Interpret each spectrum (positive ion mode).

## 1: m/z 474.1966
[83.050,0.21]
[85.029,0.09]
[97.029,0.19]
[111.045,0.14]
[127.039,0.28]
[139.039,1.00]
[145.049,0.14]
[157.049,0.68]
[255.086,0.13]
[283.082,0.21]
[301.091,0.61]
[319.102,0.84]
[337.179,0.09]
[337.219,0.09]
Ion C21H32NO11+, likely [M+NH4]+ of C21H28O11; structure open. tR 193 s.
Peak assignments: 83.050 C5H7O+; 85.029 C4H5O2+; 97.029 C5H5O2+; 111.045 C6H7O2+; 127.039 C6H7O3+; 139.039 C7H7O3+; 145.049 C6H9O4+; 157.049 C7H9O4+; 255.086 C12H15O6+; 283.082 C13H15O7+; 301.091 C13H17O8+; 319.102 C13H19O9+

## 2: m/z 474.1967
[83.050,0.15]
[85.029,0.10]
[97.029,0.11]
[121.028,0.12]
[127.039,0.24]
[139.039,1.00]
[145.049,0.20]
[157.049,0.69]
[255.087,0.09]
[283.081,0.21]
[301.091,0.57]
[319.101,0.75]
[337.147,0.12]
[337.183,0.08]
Ion C21H32NO11+, likely [M+NH4]+ of C21H28O11; structure open. tR 195 s.
Peak assignments: 83.050 C5H7O+; 85.029 C4H5O2+; 97.029 C5H5O2+; 121.028 C7H5O2+; 127.039 C6H7O3+; 139.039 C7H7O3+; 145.049 C6H9O4+; 157.049 C7H9O4+; 255.087 C12H15O6+; 283.081 C13H15O7+; 301.091 C13H17O8+; 319.101 C13H19O9+

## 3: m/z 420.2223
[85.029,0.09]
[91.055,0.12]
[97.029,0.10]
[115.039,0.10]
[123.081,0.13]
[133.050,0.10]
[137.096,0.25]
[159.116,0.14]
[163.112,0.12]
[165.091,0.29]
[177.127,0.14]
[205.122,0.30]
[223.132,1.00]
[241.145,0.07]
Ion C19H34NO9+, likely [M+NH4]+ of C19H30O9; structure open. tR 205 s.
Peak assignments: 85.029 C4H5O2+; 91.055 C7H7+; 97.029 C5H5O2+; 115.039 C5H7O3+; 123.081 C8H11O+; 133.050 C5H9O4+; 137.096 C9H13O+; 159.116 C12H15+; 163.112 C11H15O+; 165.091 C10H13O2+; 177.127 C12H17O+; 205.122 C13H17O2+; 223.132 C13H19O3+

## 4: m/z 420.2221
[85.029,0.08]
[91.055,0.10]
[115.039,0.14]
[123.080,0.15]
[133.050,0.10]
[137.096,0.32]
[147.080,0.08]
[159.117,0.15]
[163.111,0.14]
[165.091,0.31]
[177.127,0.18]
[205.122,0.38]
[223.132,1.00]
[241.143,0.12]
Ion C19H34NO9+, likely [M+NH4]+ of C19H30O9; structure open. tR 207 s.
Peak assignments: 85.029 C4H5O2+; 91.055 C7H7+; 115.039 C5H7O3+; 123.080 C8H11O+; 133.050 C5H9O4+; 137.096 C9H13O+; 147.080 C10H11O+; 159.117 C12H15+; 163.111 C11H15O+; 165.091 C10H13O2+; 177.127 C12H17O+; 205.122 C13H17O2+; 223.132 C13H19O3+; 241.143 C13H21O4+

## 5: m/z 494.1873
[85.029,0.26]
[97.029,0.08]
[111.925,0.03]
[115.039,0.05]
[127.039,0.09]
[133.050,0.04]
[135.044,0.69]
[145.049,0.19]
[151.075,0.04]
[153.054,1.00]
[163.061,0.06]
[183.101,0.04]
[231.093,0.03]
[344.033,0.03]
Level 3: related to the [M+NH4]+ ion of a known compound, NC(=O)C(OC1OC(COC2OC(CO)C(O)C(O)C2O)C(O)C(O)C1O)c1ccccc1, with +O -HN (+0.9840 Da). So [M+NH4]+ of C20H28O13. The link is tentative. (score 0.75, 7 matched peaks). tR 208 s.
Peak assignments: 85.029 C4H5O2+; 97.029 C5H5O2+; 127.039 C6H7O3+; 135.044 C8H7O2+; 145.049 C6H9O4+; 153.054 C8H9O3+; 163.061 C6H11O5+

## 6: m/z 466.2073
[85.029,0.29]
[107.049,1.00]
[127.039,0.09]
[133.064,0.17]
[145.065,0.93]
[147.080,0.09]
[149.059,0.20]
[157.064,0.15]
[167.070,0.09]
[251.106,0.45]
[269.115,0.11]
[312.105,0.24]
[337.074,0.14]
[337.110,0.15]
Ion C23H32NO9+, likely [M+NH4]+ of C23H28O9; structure open. tR 217 s.
Chance of each structure for C23H28O9 [M+NH4]+: 11% OCC1OC(Oc2ccc(C3CC(c4ccc(O)cc4)C(O)CO3)cc2)C(O)C(O)C1O (in silico); 89% none of these
Peak assignments: 85.029 C4H5O2+; 107.049 C7H7O+; 127.039 C6H7O3+; 133.064 C9H9O+; 145.065 C10H9O+; 147.080 C10H11O+; 149.059 C9H9O2+; 157.064 C11H9O+; 167.070 C9H11O3+; 251.106 C17H15O2+

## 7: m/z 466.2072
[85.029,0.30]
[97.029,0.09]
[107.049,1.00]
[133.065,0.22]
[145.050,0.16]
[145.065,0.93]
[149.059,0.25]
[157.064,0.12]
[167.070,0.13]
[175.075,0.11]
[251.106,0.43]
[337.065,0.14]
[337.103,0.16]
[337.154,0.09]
Ion C23H32NO9+, likely [M+NH4]+ of C23H28O9; structure open. tR 220 s.
Chance of each structure for C23H28O9 [M+NH4]+: 11% OCC1OC(Oc2ccc(C3CC(c4ccc(O)cc4)C(O)CO3)cc2)C(O)C(O)C1O (in silico); 89% none of these
Peak assignments: 85.029 C4H5O2+; 97.029 C5H5O2+; 107.049 C7H7O+; 133.065 C9H9O+; 145.050 C6H9O4+; 145.065 C10H9O+; 149.059 C9H9O2+; 157.064 C11H9O+; 167.070 C9H11O3+; 175.075 C11H11O2+; 251.106 C17H15O2+

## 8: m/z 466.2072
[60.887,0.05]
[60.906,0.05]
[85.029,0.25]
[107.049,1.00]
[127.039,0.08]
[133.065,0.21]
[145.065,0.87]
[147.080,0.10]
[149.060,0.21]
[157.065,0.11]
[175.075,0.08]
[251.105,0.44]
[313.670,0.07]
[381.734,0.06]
Ion C23H32NO9+, likely [M+NH4]+ of C23H28O9; structure open. tR 221 s.
Chance of each structure for C23H28O9 [M+NH4]+: 11% OCC1OC(Oc2ccc(C3CC(c4ccc(O)cc4)C(O)CO3)cc2)C(O)C(O)C1O (in silico); 89% none of these
Peak assignments: 85.029 C4H5O2+; 107.049 C7H7O+; 127.039 C6H7O3+; 133.065 C9H9O+; 145.065 C10H9O+; 147.080 C10H11O+; 149.060 C9H9O2+; 157.065 C11H9O+; 175.075 C11H11O2+; 251.105 C17H15O2+

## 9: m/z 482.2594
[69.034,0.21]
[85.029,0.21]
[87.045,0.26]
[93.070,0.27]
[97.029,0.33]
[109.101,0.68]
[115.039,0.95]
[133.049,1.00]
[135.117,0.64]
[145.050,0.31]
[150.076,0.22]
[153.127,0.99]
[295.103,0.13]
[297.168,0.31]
Composition C21H40NO11+; not identified further. tR 225 s.
Peak assignments: 69.034 C4H5O+; 85.029 C4H5O2+; 87.045 C4H7O2+; 93.070 C7H9+; 97.029 C5H5O2+; 109.101 C8H13+; 115.039 C5H7O3+; 133.049 C5H9O4+; 135.117 C10H15+; 145.050 C6H9O4+; 150.076 C5H12NO4+; 153.127 C10H17O+; 295.103 C11H19O9+

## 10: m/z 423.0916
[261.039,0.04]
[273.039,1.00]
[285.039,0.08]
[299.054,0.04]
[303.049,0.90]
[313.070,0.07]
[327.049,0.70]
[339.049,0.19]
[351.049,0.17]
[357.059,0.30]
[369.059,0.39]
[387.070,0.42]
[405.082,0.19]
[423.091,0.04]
C19H18O11, seen as [M+H]+. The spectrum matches Mangiferin, OCC1OC(c2c(O)cc3oc4cc(O)c(O)cc4c(=O)c3c2O)C(O)C(O)C1O (MSI level 2). tR 229 s.
Peak assignments: 261.039 C13H9O6+ (piece *c1c(O)cc2oc3cc(O)c(O)cc3c(=O)c2c1O); 273.039 C14H9O6+; 285.039 C15H9O6+; 299.054 C16H11O6+; 303.049 C15H11O7+; 313.070 C17H13O6+; 327.049 C17H11O7+; 339.049 C18H11O7+; 351.049 C19H11O7+; 357.059 C18H13O8+; 369.059 C19H13O8+; 387.070 C19H15O9+; 405.082 C19H17O10+; 423.091 C19H19O11+ precursor

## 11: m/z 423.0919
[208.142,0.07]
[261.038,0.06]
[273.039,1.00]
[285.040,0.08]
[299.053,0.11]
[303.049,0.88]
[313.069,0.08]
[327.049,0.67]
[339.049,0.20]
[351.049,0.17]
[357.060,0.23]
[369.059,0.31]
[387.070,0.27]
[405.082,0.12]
Neutral formula C19H18O11 ([M+H]+); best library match Mangiferin, SMILES O=c1c2cc(O)c(O)cc2oc2cc(O)c(C3OC(CO)C(O)C(O)C3O)c(O)c12. A positional isomer or stereoisomer could give the same spectrum. tR 231 s.
Peak assignments: 261.038 C13H9O6+ (piece *c1c(O)cc2oc3cc(O)c(O)cc3c(=O)c2c1O); 273.039 C14H9O6+; 285.040 C15H9O6+; 299.053 C16H11O6+; 303.049 C15H11O7+; 313.069 C17H13O6+; 327.049 C17H11O7+; 339.049 C18H11O7+; 351.049 C19H11O7+; 357.060 C18H13O8+; 369.059 C19H13O8+; 387.070 C19H15O9+; 405.082 C19H17O10+

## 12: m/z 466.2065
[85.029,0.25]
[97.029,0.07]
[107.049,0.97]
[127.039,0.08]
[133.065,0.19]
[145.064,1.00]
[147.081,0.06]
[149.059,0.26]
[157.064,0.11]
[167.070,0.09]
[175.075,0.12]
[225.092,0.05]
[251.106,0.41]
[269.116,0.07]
Ion C23H32NO9+, likely [M+NH4]+ of C23H28O9; structure open. tR 236 s.
Chance of each structure for C23H28O9 [M+NH4]+: 11% OCC1OC(Oc2ccc(C3CC(c4ccc(O)cc4)C(O)CO3)cc2)C(O)C(O)C1O (in silico); 89% none of these
Peak assignments: 85.029 C4H5O2+; 97.029 C5H5O2+; 107.049 C7H7O+; 127.039 C6H7O3+; 133.065 C9H9O+; 145.064 C10H9O+; 147.081 C10H11O+; 149.059 C9H9O2+; 157.064 C11H9O+; 167.070 C9H11O3+; 175.075 C11H11O2+; 251.106 C17H15O2+; 269.116 C17H17O3+

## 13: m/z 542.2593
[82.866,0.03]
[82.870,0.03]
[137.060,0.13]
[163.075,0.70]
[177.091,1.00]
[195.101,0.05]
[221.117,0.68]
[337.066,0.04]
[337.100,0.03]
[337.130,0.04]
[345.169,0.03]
Ion C26H40NO11+, likely [M+NH4]+ of C26H36O11; structure open. tR 237 s.
Peak assignments: 137.060 C8H9O2+; 163.075 C10H11O2+; 177.091 C11H13O2+; 195.101 C11H15O3+; 221.117 C13H17O3+

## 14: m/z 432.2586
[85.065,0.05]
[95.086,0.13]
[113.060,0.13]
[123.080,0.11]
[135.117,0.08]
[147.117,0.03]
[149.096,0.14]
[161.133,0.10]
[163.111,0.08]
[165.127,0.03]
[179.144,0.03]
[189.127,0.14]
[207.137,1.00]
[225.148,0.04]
Ion C21H38NO8+, likely [M+NH4]+ of C21H34O8; structure open. tR 237 s.
Peak assignments: 85.065 C5H9O+; 95.086 C7H11+; 113.060 C6H9O2+; 123.080 C8H11O+; 135.117 C10H15+; 149.096 C10H13O+; 161.133 C12H17+; 163.111 C11H15O+; 189.127 C13H17O+; 207.137 C13H19O2+

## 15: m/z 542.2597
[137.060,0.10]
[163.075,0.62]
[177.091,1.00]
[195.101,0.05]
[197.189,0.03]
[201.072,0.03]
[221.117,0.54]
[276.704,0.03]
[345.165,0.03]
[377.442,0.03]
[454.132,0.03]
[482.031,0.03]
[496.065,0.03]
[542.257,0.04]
Ion C26H40NO11+, likely [M+NH4]+ of C26H36O11; structure open. tR 238 s.
Peak assignments: 137.060 C8H9O2+; 163.075 C10H11O2+; 177.091 C11H13O2+; 195.101 C11H15O3+; 221.117 C13H17O3+; 542.257 C26H40NO11+ precursor

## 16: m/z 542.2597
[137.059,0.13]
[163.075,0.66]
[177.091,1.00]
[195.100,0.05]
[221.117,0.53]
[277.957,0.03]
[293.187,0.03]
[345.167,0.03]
Ion C26H40NO11+, likely [M+NH4]+ of C26H36O11; structure open. tR 238 s.
Peak assignments: 137.059 C8H9O2+; 163.075 C10H11O2+; 177.091 C11H13O2+; 221.117 C13H17O3+

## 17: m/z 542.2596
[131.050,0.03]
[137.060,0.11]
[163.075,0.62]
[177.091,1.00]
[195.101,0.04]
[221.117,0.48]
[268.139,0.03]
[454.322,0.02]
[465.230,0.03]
Ion C26H40NO11+, likely [M+NH4]+ of C26H36O11; structure open. tR 239 s.
Peak assignments: 137.060 C8H9O2+; 163.075 C10H11O2+; 177.091 C11H13O2+; 195.101 C11H15O3+; 221.117 C13H17O3+

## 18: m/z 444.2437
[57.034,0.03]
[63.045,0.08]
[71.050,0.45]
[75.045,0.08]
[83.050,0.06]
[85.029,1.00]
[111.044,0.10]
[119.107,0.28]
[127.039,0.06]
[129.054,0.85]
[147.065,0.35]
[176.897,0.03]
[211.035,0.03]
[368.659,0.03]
Ion C18H38NO11+, likely [M+NH4]+ of C18H34O11; structure open. Class: Organooxygen compounds. tR 240 s.
Peak assignments: 63.045 C2H7O2+; 71.050 C4H7O+; 75.045 C3H7O2+; 83.050 C5H7O+; 85.029 C4H5O2+; 111.044 C6H7O2+; 119.107 C6H15O2+; 127.039 C6H7O3+; 129.054 C6H9O3+; 147.065 C6H11O4+

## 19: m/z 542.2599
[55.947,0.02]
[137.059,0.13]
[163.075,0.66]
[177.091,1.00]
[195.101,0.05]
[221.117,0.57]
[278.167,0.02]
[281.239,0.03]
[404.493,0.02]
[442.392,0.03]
Ion C26H40NO11+, likely [M+NH4]+ of C26H36O11; structure open. tR 240 s.
Peak assignments: 137.059 C8H9O2+; 163.075 C10H11O2+; 177.091 C11H13O2+; 195.101 C11H15O3+; 221.117 C13H17O3+

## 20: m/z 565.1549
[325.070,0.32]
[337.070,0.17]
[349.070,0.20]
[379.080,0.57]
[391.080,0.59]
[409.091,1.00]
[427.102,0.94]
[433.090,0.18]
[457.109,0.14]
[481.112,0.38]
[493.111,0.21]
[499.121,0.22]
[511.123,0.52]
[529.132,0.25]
Level 2: Isoschaftoside | C26H28O14 | [M+H]+ | O=c1cc(-c2ccc(O)cc2)oc2c(C3OC(CO)C(O)C(O)C3O)c(O)c(C3OCC(O)C(O)C3O)c(O)c12 The isomer Schaftoside (O=c1cc(-c2ccc(O)cc2)oc2c(C3OCC(O)C(O)C3O)c(O)c(C3OC(CO)C(O)C(O)C3O)c(O)c12) fits about as well. tR 242 s.
Peak assignments: 325.070 C18H13O6+; 337.070 C19H13O6+; 427.102 C22H19O9+; 433.090 C24H17O8+; 481.112 C25H21O10+; 493.111 C26H21O10+; 499.121 C25H23O11+; 511.123 C26H23O11+; 529.132 C26H25O12+

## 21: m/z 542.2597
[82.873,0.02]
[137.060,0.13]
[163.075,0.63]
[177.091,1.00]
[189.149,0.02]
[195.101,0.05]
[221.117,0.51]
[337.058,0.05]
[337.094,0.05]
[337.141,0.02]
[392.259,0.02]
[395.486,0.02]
Ion C26H40NO11+, likely [M+NH4]+ of C26H36O11; structure open. tR 242 s.
Peak assignments: 137.060 C8H9O2+; 163.075 C10H11O2+; 177.091 C11H13O2+; 195.101 C11H15O3+; 221.117 C13H17O3+

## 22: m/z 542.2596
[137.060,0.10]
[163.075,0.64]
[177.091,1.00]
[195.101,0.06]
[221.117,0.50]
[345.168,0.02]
Ion C26H40NO11+, likely [M+NH4]+ of C26H36O11; structure open. tR 250 s.
Peak assignments: 137.060 C8H9O2+; 163.075 C10H11O2+; 177.091 C11H13O2+; 195.101 C11H15O3+; 221.117 C13H17O3+

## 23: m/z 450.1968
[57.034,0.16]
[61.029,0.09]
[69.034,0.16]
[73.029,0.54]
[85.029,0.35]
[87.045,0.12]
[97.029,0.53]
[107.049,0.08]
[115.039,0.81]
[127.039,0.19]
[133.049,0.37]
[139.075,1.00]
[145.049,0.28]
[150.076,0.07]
Level 3: related to the [M+NH4]+ ion of Gaultherin, COC(=O)c1ccccc1OC1OC(COC2OCC(O)C(O)C2O)C(O)C(O)C1O, with +H2 -O (-13.9793 Da). Formula C19H28O11, [M+NH4]+. Probably a carbonyl reduced to CH2; the site is not known. The formula is firmer than the structure. tR 251 s.
Peak assignments: 57.034 C3H5O+; 61.029 C2H5O2+; 69.034 C4H5O+; 73.029 C3H5O2+; 85.029 C4H5O2+; 87.045 C4H7O2+; 97.029 C5H5O2+; 107.049 C7H7O+; 115.039 C5H7O3+; 127.039 C6H7O3+; 133.049 C5H9O4+; 139.075 C8H11O2+; 145.049 C6H9O4+

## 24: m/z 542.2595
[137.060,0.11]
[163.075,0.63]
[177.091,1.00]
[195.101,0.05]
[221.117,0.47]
Ion C26H40NO11+, likely [M+NH4]+ of C26H36O11; structure open. tR 251 s.
Peak assignments: 137.060 C8H9O2+; 163.075 C10H11O2+; 177.091 C11H13O2+; 195.101 C11H15O3+; 221.117 C13H17O3+

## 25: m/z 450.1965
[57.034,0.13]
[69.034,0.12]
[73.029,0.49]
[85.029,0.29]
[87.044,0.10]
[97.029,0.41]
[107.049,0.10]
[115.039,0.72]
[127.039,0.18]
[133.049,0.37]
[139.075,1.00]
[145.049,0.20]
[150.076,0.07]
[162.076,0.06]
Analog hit: Gaultherin | COC(=O)c1ccccc1OC1OC(COC2OCC(O)C(O)C2O)C(O)C(O)C1O | [M+NH4]+ | delta -13.9793 | +H2 -O. Likely C19H28O11, observed as [M+NH4]+. Most simply a carbonyl reduced to CH2, position undetermined. The scaffold is a hypothesis. tR 253 s.
Peak assignments: 57.034 C3H5O+; 69.034 C4H5O+; 73.029 C3H5O2+; 85.029 C4H5O2+; 87.044 C4H7O2+; 97.029 C5H5O2+; 107.049 C7H7O+; 115.039 C5H7O3+; 127.039 C6H7O3+; 133.049 C5H9O4+; 139.075 C8H11O2+; 145.049 C6H9O4+

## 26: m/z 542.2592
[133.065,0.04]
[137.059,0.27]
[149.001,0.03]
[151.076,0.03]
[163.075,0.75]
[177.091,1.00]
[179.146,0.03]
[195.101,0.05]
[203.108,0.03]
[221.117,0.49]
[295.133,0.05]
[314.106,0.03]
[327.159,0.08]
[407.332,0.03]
Ion C26H40NO11+, likely [M+NH4]+ of C26H36O11; structure open. tR 254 s.
Peak assignments: 133.065 C9H9O+; 137.059 C8H9O2+; 163.075 C10H11O2+; 177.091 C11H13O2+; 195.101 C11H15O3+; 221.117 C13H17O3+; 295.133 C19H19O3+

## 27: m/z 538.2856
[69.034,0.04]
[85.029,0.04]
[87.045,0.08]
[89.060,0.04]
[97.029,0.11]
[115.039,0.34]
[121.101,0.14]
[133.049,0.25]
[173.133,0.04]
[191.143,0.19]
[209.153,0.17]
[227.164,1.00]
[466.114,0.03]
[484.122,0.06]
Ion C24H44NO12+, likely [M+NH4]+ of C24H40O12; structure open. tR 255 s.
Peak assignments: 85.029 C4H5O2+; 87.045 C4H7O2+; 89.060 C4H9O2+; 97.029 C5H5O2+; 115.039 C5H7O3+; 121.101 C9H13+; 133.049 C5H9O4+; 191.143 C13H19O+; 209.153 C13H21O2+; 227.164 C13H23O3+

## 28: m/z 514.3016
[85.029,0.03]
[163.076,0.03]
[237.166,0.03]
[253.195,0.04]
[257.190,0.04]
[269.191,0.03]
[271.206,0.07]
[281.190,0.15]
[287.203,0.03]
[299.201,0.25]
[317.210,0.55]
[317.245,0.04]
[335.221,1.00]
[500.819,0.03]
Ion C26H44NO9+, likely [M+NH4]+ of C26H40O9; structure open. tR 257 s.
Peak assignments: 253.195 C19H25+; 257.190 C18H25O+; 271.206 C19H27O+; 281.190 C20H25O+; 317.210 C20H29O3+; 335.221 C20H31O4+

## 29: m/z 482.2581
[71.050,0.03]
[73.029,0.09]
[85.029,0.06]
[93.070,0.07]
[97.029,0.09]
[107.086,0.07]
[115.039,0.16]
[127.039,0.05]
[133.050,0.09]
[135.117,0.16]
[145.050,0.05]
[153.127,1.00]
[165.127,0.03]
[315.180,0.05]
Ion C21H40NO11+, likely [M+NH4]+ of C21H36O11; structure open. tR 259 s.
Peak assignments: 73.029 C3H5O2+; 85.029 C4H5O2+; 93.070 C7H9+; 97.029 C5H5O2+; 107.086 C8H11+; 115.039 C5H7O3+; 127.039 C6H7O3+; 133.050 C5H9O4+; 135.117 C10H15+; 145.050 C6H9O4+; 153.127 C10H17O+; 315.180 C16H27O6+

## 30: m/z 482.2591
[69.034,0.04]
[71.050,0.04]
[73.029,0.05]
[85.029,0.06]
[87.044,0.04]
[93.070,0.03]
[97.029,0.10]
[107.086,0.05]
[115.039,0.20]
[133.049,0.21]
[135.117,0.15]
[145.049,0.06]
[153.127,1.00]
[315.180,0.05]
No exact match. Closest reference: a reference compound, CC(O)C=CC1C(C)CC(OC2OC(COC3OCC(O)(CO)C3O)C(O)C(O)C2O)CC1(C)C ([M+NH4]+ 524.3065), shifted by -42.0470 (-C3H6). That gives C21H36O11 ([M+NH4]+). The scaffold is a hypothesis. tR 260 s.
Peak assignments: 69.034 C4H5O+; 85.029 C4H5O2+; 87.044 C4H7O2+; 93.070 C7H9+; 97.029 C5H5O2+; 107.086 C8H11+; 115.039 C5H7O3+; 133.049 C5H9O4+; 135.117 C10H15+; 145.049 C6H9O4+; 153.127 C10H17O+; 315.180 C16H27O6+

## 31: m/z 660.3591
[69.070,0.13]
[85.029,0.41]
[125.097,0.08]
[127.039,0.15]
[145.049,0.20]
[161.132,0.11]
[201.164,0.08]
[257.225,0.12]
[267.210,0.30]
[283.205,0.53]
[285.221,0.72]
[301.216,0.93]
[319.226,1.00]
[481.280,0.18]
Ion C32H54NO13+, likely [M+NH4]+ of C32H50O13; structure open. tR 260 s.
Peak assignments: 69.070 C5H9+; 85.029 C4H5O2+; 125.097 C8H13O+; 127.039 C6H7O3+; 145.049 C6H9O4+; 161.132 C12H17+; 201.164 C15H21+; 257.225 C19H29+; 267.210 C20H27+; 283.205 C20H27O+; 285.221 C20H29O+; 301.216 C20H29O2+; 319.226 C20H31O3+; 481.280 C26H41O8+

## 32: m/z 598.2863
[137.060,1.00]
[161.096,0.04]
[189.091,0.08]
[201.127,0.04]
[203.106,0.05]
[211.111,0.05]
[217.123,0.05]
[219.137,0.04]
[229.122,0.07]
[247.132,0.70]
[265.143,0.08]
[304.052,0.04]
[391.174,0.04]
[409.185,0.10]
Ion C29H44NO12+, likely [M+NH4]+ of C29H40O12; structure open. tR 260 s.
Peak assignments: 137.060 C8H9O2+; 161.096 C11H13O+; 189.091 C12H13O2+; 201.127 C14H17O+; 203.106 C13H15O2+; 211.111 C15H15O+; 217.123 C14H17O2+; 219.137 C14H19O2+; 229.122 C15H17O2+; 247.132 C15H19O3+; 265.143 C15H21O4+; 391.174 C21H27O7+; 409.185 C21H29O8+

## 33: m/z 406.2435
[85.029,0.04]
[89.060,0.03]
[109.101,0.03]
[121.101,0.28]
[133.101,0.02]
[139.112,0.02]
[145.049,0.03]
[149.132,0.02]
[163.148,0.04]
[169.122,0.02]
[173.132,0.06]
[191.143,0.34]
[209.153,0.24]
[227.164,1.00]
Ion C19H36NO8+, likely [M+NH4]+ of C19H32O8; structure open. tR 263 s.
Peak assignments: 121.101 C9H13+; 173.132 C13H17+; 191.143 C13H19O+; 209.153 C13H21O2+; 227.164 C13H23O3+

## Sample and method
Organism: Wollemia nobilis
Acquired on: Orbitrap Fusion
Sample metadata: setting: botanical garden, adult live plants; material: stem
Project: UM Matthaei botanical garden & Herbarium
Tags: Plant peptides
Repository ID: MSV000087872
